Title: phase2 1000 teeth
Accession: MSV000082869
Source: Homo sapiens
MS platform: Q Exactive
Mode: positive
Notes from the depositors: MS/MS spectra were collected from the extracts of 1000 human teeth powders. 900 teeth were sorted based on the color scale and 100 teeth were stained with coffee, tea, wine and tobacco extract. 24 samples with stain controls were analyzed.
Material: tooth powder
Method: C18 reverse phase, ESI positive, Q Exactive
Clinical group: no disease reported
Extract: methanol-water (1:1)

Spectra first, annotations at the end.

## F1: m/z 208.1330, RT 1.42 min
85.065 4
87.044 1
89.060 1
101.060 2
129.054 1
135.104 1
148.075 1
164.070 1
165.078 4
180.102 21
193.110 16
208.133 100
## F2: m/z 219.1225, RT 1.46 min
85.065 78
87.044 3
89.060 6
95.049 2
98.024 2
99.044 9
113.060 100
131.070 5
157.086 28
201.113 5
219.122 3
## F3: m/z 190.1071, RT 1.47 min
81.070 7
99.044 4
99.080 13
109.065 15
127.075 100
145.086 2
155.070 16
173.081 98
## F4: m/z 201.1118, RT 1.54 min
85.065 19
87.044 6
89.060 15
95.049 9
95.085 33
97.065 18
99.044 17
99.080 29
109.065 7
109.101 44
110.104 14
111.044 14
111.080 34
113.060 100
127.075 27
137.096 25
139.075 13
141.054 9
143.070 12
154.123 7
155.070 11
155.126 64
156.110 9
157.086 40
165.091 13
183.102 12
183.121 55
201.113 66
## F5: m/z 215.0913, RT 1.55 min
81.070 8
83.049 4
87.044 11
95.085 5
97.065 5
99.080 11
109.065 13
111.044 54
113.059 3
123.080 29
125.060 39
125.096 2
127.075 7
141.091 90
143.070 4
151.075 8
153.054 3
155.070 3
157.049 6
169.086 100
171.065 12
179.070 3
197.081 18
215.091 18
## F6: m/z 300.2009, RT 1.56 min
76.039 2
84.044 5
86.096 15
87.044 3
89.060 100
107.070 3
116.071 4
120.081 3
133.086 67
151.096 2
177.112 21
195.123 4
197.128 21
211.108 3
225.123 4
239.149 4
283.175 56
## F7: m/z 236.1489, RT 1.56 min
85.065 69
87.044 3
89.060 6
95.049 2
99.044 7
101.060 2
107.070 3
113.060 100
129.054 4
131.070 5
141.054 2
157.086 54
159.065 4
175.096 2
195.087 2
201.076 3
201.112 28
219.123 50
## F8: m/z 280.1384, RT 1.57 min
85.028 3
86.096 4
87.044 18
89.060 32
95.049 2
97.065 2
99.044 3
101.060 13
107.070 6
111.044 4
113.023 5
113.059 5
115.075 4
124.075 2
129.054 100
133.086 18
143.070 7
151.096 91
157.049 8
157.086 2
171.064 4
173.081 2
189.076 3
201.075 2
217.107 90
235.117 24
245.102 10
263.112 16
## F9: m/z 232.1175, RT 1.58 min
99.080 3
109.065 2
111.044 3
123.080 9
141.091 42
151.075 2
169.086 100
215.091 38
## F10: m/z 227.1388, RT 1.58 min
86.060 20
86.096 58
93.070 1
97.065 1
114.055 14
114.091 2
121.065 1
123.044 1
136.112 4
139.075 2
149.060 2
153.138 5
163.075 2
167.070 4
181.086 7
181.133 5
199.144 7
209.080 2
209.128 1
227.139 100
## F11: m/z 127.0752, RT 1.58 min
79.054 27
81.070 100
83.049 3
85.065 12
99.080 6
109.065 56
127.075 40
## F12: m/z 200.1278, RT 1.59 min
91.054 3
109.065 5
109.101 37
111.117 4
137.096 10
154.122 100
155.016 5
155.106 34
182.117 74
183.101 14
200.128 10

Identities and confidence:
F1 (208.1330): The ion is C12H18NO2+. Class: Benzene and substituted derivatives. (p = 0.99).
Peaks:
- 85.065 C5H9O+
- 87.044 C4H7O2+
- 101.060 C5H9O2+
- 164.070 C9H10NO2+
- 165.078 C9H11NO2+•
- 180.102 C10H14NO2+
- 193.110 C11H15NO2+•
- 208.133 precursor
F2 (219.1225): Likely formula C10H18O5 ([M+H]+, ion C10H19O5+). (p = 0.96).
Structure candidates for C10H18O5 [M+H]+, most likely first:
- CC(=O)CCCC(=O)OCCOCCO (in silico): 17%
- other: 83%
Peaks:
- 85.065 C5H9O+
- 89.060 C4H9O2+
- 99.044 C5H7O2+
- 113.060 C6H9O2+
- 131.070 C6H11O3+
- 157.086 C8H13O3+
- 201.113 C10H17O4+
- 219.122 precursor
F3 (190.1071): The ion is C8H16NO4+. (p = 1.00).
Peaks:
- 81.070 C6H9+
- 99.044 C5H7O2+
- 99.080 C6H11O+
- 109.065 C7H9O+
- 127.075 C7H11O2+
- 155.070 C8H11O3+
- 173.081 C8H13O4+
F4 (201.1118): The ion is C10H17O4+. Possibly formed in the source. (p = 0.99).
Peaks:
- 85.065 C5H9O+
- 87.044 C4H7O2+
- 89.060 C4H9O2+
- 95.049 C6H7O+
- 95.085 C7H11+
- 97.065 C6H9O+
- 99.044 C5H7O2+
- 99.080 C6H11O+
- 109.065 C7H9O+
- 109.101 C8H13+
- 111.044 C6H7O2+
- 111.080 C7H11O+
- 113.060 C6H9O2+
- 127.075 C7H11O2+
- 137.096 C9H13O+
- 139.075 C8H11O2+
- 141.054 C7H9O3+
- 143.070 C7H11O3+
- 155.070 C8H11O3+
- 157.086 C8H13O3+
- 165.091 C10H13O2+
- 183.102 C10H15O3+
- 201.113 precursor
F5 (215.0913): The ion is C10H15O5+. (p = 0.99) May be an in-source fragment of F9.
Peaks:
- 81.070 C6H9+
- 87.044 C4H7O2+
- 95.085 C7H11+
- 97.065 C6H9O+
- 99.080 C6H11O+
- 109.065 C7H9O+
- 111.044 C6H7O2+
- 123.080 C8H11O+
- 125.060 C7H9O2+
- 127.075 C7H11O2+
- 141.091 C8H13O2+
- 143.070 C7H11O3+
- 151.075 C9H11O2+
- 157.049 C7H9O4+
- 169.086 C9H13O3+
- 171.065 C8H11O4+
- 197.081 C10H13O4+
- 215.091 precursor
F6 (300.2009): [M+NH4]+ of C12H26O7: Hexaethylene glycol, OCCOCCOCCOCCOCCOCCO.
Structure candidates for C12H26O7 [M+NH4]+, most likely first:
- Hexaethylene glycol, OCCOCCOCCOCCOCCOCCO: 92%
- other: 8%
Peaks:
- 89.060 C4H9O2+
- 133.086 C6H13O3+
- 195.123 C8H19O5+
- 283.175 C12H27O7+
F7 (236.1489): Likely formula C10H18O5 ([M+NH4]+, ion C10H22NO5+). (p = 0.98).
Structure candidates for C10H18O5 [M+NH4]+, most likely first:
- 2-(2-hydroxyethoxy)ethyl 6-oxohexanoate, O=CCCCCC(=O)OCCOCCO: 19%
- CC(=O)CCCC(=O)OCCOCCO (in silico): 12%
- C=C(C)C(=O)C(O)COCCOCCO: 3%
- other: 66%
Peaks:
- 85.065 C5H9O+
- 89.060 C4H9O2+
- 99.044 C5H7O2+
- 113.060 C6H9O2+
- 131.070 C6H11O3+
- 157.086 C8H13O3+
- 201.112 C10H17O4+
- 219.123 C10H19O5+
F8 (280.1384): Tentative composition C11H22NO7+.
Peaks:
- 87.044 C4H7O2+
- 89.060 C4H9O2+
- 101.060 C5H9O2+
- 107.070 C4H11O3+
- 111.044 C6H7O2+
- 113.023 C5H5O3+
- 113.059 C6H9O2+
- 115.075 C6H11O2+
- 129.054 C6H9O3+
- 133.086 C6H13O3+
- 143.070 C7H11O3+
- 151.096 C6H15O4+
- 217.107 C10H17O5+
- 235.117 C10H19O6+
- 245.102 C11H17O6+
- 263.112 C11H19O7+
F9 (232.1175): The ion is C10H18NO5+. (p = 1.00).
Peaks:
- 123.080 C8H11O+
- 141.091 C8H13O2+
- 169.086 C9H13O3+
- 215.091 C10H15O5+
F10 (227.1388): Likely formula C11H18N2O3 ([M+H]+, ion C11H19N2O3+). Class: Carboxylic acids and derivatives.
Structure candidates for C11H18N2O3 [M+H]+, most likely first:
- CC(C)CC1NC(=O)C2C(O)CCN2C1=O: 27%
- cyclo(L-Leu-L-4-Hyp), CC(C)CC1NC(=O)C2CC(O)CN2C1=O: 12%
- cyclo(2-Hydroxy-Pro-Leu), CC(C)CC1NC(=O)C2(O)CCCN2C1=O: 9%
- CCC(C)C1NC(=O)C2C(O)CCN2C1=O: 6%
- CC(C)CC1N=C(O)C2CCC(O)N2C1=O: 6%
- other: 40%
Peaks:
- 86.060 C4H8NO+
- 86.096 C5H12N+
- 114.055 C5H8NO2+
- 114.091 C6H12NO+
- 136.112 C9H14N+
- 153.138 C9H17N2+
- 167.070 C9H11O3+
- 181.086 C10H13O3+
- 181.133 C10H17N2O+
- 199.144 C10H19N2O2+
- 227.139 precursor
F11 (127.0752): The ion is C7H11O2+. (p = 1.00).
Peaks:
- 79.054 C6H7+
- 81.070 C6H9+
- 85.065 C5H9O+
- 99.080 C6H11O+
- 109.065 C7H9O+
- 127.075 precursor
F12 (200.1278): Likely formula C10H17NO3 ([M+H]+, ion C10H18NO3+). (p = 0.94).
Peaks:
- 109.065 C7H9O+
- 109.101 C8H13+
- 111.117 C8H15+
- 137.096 C9H13O+
- 154.122 C9H16NO+
- 155.106 C9H15O2+
- 182.117 C10H16NO2+
- 183.101 C10H15O3+
- 200.128 precursor
